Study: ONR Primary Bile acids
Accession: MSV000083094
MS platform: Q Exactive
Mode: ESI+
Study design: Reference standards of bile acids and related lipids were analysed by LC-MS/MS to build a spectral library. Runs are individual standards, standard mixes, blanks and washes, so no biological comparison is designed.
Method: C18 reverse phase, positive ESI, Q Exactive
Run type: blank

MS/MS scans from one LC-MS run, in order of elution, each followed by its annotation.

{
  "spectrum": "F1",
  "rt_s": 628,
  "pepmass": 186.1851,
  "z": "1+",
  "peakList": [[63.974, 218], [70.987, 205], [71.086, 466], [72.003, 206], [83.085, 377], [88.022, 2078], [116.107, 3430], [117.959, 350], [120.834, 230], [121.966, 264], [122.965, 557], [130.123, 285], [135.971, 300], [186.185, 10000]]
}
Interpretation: Ion C11H24NO+, likely [M+H]+ of C11H23NO; structure open.
Structure candidates for C11H23NO [M+H]+, most likely first: CCC(C)CNC(=O)C(C)C(C)C (in silico) 0.12; N-[(2S)-2-methylbutyl]hexanamide, CCCCCC(=O)NCC(C)CC 0.08; 3-methyl-N-(2-methylbutyl)pentanamide, CCC(C)CNC(=O)CC(C)CC 0.08; N-pentylhexanamide, CCCCCNC(=O)CCCCC 0.07; something else 0.65
Fragment ions: 71.086 = C5H11+; 83.085 = C6H11+; 116.107 = C6H14NO+ loss of C5H10; 130.123 = C7H16NO+ loss of C4H8; 186.185 = C11H24NO+ (precursor)

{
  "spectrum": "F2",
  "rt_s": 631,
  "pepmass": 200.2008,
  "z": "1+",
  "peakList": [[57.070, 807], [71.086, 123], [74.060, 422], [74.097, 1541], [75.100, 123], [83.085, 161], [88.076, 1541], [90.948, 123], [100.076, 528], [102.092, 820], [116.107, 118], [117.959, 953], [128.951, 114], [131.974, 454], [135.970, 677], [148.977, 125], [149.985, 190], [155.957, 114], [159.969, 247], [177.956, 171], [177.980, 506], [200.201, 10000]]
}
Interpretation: Ion C12H26NO+, likely [M+H]+ of C12H25NO; structure open. Likely class: Fatty Acyls.
Structure candidates for C12H25NO [M+H]+, most likely first: N,N-diethyloctanamide, CCCCCCCC(=O)N(CC)CC 0.09; Dodecanamide, CCCCCCCCCCCC(N)=O 0.07; something else 0.84
Fragment ions: 57.070 = C4H9+; 71.086 = C5H11+; 74.060 = C3H8NO+; 74.097 = C4H12N+; 83.085 = C6H11+; 88.076 = C4H10NO+; 100.076 = C5H10NO+; 102.092 = C5H12NO+ loss of C7H14; 116.107 = C6H14NO+ loss of C6H12; 200.201 = C12H26NO+ (precursor)

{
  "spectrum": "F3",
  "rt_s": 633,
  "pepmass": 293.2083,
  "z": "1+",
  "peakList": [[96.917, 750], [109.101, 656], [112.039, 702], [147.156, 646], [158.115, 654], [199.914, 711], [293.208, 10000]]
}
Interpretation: No annotation.

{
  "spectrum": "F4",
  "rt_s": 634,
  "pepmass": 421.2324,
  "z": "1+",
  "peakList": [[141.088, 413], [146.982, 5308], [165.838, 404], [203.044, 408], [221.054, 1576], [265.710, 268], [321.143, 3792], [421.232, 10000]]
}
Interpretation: Ion C18H39NaO7P+, likely [M+Na]+ of C18H39O7P; structure open. Likely class: Organic phosphoric acids and derivatives.
Fragment ions: 141.088 = C6H14NaO2+; 146.982 = C2H5NaO4P+; 203.044 = C6H13NaO4P+; 221.054 = C6H15NaO5P+; 321.143 = C12H27NaO6P+; 421.232 = C18H39NaO7P+ (precursor)

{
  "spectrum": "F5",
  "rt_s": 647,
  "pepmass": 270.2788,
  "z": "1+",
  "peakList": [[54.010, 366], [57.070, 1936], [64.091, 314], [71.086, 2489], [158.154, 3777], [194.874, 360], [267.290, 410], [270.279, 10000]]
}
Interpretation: Ion C17H36NO+, likely [M+H]+ of C17H35NO; structure open.
Structure candidates for C17H35NO [M+H]+, most likely first: N,N-bis(2-ethylhexyl)formamide, CCCCC(CC)CN(C=O)CC(CC)CCCC 0.15; N,N-dioctylformamide, CCCCCCCCN(C=O)CCCCCCCC 0.06; N-octylnonanamide, CCCCCCCCNC(=O)CCCCCCCC 0.04; something else 0.75
Fragment ions: 57.070 = C4H9+; 71.086 = C5H11+; 158.154 = C9H20NO+; 270.279 = C17H36NO+ (precursor)

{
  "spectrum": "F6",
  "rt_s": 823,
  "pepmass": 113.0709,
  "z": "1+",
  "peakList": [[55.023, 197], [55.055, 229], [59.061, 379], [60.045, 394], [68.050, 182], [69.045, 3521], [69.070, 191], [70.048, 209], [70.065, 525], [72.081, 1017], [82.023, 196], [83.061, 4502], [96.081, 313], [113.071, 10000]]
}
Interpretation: Ion formula C5H9N2O+; adduct and structure open.
Fragment ions: 55.055 = C4H7+ loss of CH2N2O; 59.061 = C2H7N2+ loss of C3H2O; 60.045 = C2H6NO+ loss of C3H3N; 68.050 = C4H6N+ loss of CH3NO; 69.045 = C3H5N2+ loss of C2H4O; 70.065 = C4H8N+ loss of HNCO; 83.061 = C4H7N2+ loss of CH2O; 113.071 = C5H9N2O+ (precursor)

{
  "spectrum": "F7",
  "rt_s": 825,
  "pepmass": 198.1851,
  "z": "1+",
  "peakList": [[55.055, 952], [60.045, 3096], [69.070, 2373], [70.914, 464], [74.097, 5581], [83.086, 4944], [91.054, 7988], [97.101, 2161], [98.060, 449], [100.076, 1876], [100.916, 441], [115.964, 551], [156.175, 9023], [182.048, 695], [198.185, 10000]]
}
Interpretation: Ion C12H24NO+, likely [M+H]+ of C12H23NO; structure open.
Fragment ions: 55.055 = C4H7+; 60.045 = C2H6NO+; 69.070 = C5H9+; 74.097 = C4H12N+; 83.086 = C6H11+; 91.054 = C7H7+; 97.101 = C7H13+; 98.060 = C5H8NO+; 100.076 = C5H10NO+ loss of C7H14; 156.175 = C10H22N+ loss of C2H2O; 198.185 = C12H24NO+ (precursor)

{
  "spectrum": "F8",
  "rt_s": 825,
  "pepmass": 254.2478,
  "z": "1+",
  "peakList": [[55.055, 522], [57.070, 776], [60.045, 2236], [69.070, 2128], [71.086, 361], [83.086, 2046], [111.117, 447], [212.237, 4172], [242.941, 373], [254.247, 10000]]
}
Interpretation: Ion formula C16H32NO+; adduct and structure open.
Fragment ions: 55.055 = C4H7+; 57.070 = C4H9+; 60.045 = C2H6NO+; 69.070 = C5H9+; 71.086 = C5H11+; 83.086 = C6H11+; 111.117 = C8H15+; 212.237 = C14H30N+ loss of C2H2O; 254.247 = C16H32NO+ (precursor)

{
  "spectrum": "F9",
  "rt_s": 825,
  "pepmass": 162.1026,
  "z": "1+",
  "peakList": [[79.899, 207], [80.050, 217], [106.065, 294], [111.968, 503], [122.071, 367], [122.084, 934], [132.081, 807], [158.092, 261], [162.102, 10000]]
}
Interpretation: Ion formula C9H12N3+; adduct and structure open.
Fragment ions: 80.050 = C5H6N+ loss of C4H6N2; 106.065 = C7H8N+ loss of C2H4N2; 122.071 = C6H8N3+ loss of C3H4; 122.084 = C7H10N2+•; 162.102 = C9H12N3+ (precursor)

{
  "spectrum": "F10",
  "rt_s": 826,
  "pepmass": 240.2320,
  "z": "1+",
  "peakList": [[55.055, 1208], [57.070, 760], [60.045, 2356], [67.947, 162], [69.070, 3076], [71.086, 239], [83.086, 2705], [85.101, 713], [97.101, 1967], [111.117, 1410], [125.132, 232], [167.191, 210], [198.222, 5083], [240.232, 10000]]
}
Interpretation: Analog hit: N-(10-hydroxy-10-methylundecyl)acetamide | CC(=O)NCCCCCCCCCC(C)(C)O | [M+H-H2O]+ | delta +14.0157 | +CH2. That gives C15H30NO+. Most simply one more CH2 (methylated form or homolog), position undetermined. The scaffold is a hypothesis.
Fragment ions: 55.055 = C4H7+; 57.070 = C4H9+; 60.045 = C2H6NO+; 69.070 = C5H9+; 71.086 = C5H11+; 83.086 = C6H11+; 85.101 = C6H13+; 97.101 = C7H13+; 111.117 = C8H15+; 125.132 = C9H17+; 198.222 = C13H28N+ loss of C2H2O; 240.232 = C15H30NO+ (precursor)

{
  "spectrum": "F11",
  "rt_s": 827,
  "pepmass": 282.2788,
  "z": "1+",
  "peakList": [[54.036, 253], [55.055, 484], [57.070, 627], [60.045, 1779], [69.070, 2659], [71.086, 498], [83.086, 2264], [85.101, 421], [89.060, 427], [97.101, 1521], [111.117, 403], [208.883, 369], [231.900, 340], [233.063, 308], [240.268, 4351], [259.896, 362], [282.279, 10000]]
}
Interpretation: Ion formula C18H36NO+; adduct and structure open.
Structure candidates, most likely first: N-[(E)-hexadec-2-enyl]acetamide, CCCCCCCCCCCCCC=CCNC(C)=O as [M+H]+ 0.26; N-[(2S,3R)-3-hydroxyhexadecan-2-yl]acetamide, CCCCCCCCCCCCCC(O)C(C)NC(C)=O as [M+H-H2O]+ 0.08; something else 0.66
Fragment ions: 55.055 = C4H7+; 57.070 = C4H9+; 60.045 = C2H6NO+; 69.070 = C5H9+; 71.086 = C5H11+; 83.086 = C6H11+; 85.101 = C6H13+; 97.101 = C7H13+; 111.117 = C8H15+; 240.268 = C16H34N+ loss of C2H2O; 282.279 = C18H36NO+ (precursor)

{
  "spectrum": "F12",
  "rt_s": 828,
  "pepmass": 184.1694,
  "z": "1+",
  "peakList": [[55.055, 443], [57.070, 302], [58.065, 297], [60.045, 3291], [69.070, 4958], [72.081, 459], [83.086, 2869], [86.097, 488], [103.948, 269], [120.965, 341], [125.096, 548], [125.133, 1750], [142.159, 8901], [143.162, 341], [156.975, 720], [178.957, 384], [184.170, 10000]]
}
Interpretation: Ion formula C11H22NO+; adduct and structure open.
Fragment ions: 55.055 = C4H7+; 60.045 = C2H6NO+; 69.070 = C5H9+; 72.081 = C4H10N+; 83.086 = C6H11+; 86.097 = C5H12N+ loss of C6H10O; 125.096 = C8H13O+ loss of C3H9N; 125.133 = C9H17+ loss of C2H5NO; 142.159 = C9H20N+ loss of C2H2O; 184.170 = C11H22NO+ (precursor)

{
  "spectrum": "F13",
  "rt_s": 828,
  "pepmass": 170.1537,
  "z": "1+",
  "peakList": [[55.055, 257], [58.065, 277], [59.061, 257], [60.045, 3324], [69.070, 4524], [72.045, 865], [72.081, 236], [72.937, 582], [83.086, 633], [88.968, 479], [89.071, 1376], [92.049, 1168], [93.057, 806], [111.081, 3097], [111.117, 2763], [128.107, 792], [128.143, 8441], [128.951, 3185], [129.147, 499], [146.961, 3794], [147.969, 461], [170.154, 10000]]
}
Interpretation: Ion formula C10H20NO+; adduct and structure open.
Fragment ions: 60.045 = C2H6NO+; 69.070 = C5H9+; 72.045 = C3H6NO+ loss of C7H14; 83.086 = C6H11+ loss of C4H9NO; 111.081 = C7H11O+ loss of C3H9N; 111.117 = C8H15+ loss of C2H5NO; 128.107 = C7H14NO+ loss of C3H6; 128.143 = C8H18N+ loss of C2H2O; 170.154 = C10H20NO+ (precursor)

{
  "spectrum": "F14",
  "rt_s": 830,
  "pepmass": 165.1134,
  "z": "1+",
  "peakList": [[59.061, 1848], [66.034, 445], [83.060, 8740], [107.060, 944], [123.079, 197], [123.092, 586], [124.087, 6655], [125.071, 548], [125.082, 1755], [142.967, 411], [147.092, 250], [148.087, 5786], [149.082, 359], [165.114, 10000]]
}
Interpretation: Ion formula C8H13N4+; adduct and structure open.
Fragment ions: 59.061 = C2H7N2+; 66.034 = C4H4N+ loss of C4H9N3; 83.060 = C4H7N2+ loss of C4H6N2; 107.060 = C6H7N2+ loss of C2H6N2; 123.092 = C7H11N2+ loss of CH2N2; 124.087 = C6H10N3+ loss of C2H3N; 125.082 = C5H9N4+ loss of C3H4; 148.087 = C8H10N3+ loss of NH3; 149.082 = C7H9N4+ loss of CH4; 165.114 = C8H13N4+ (precursor)
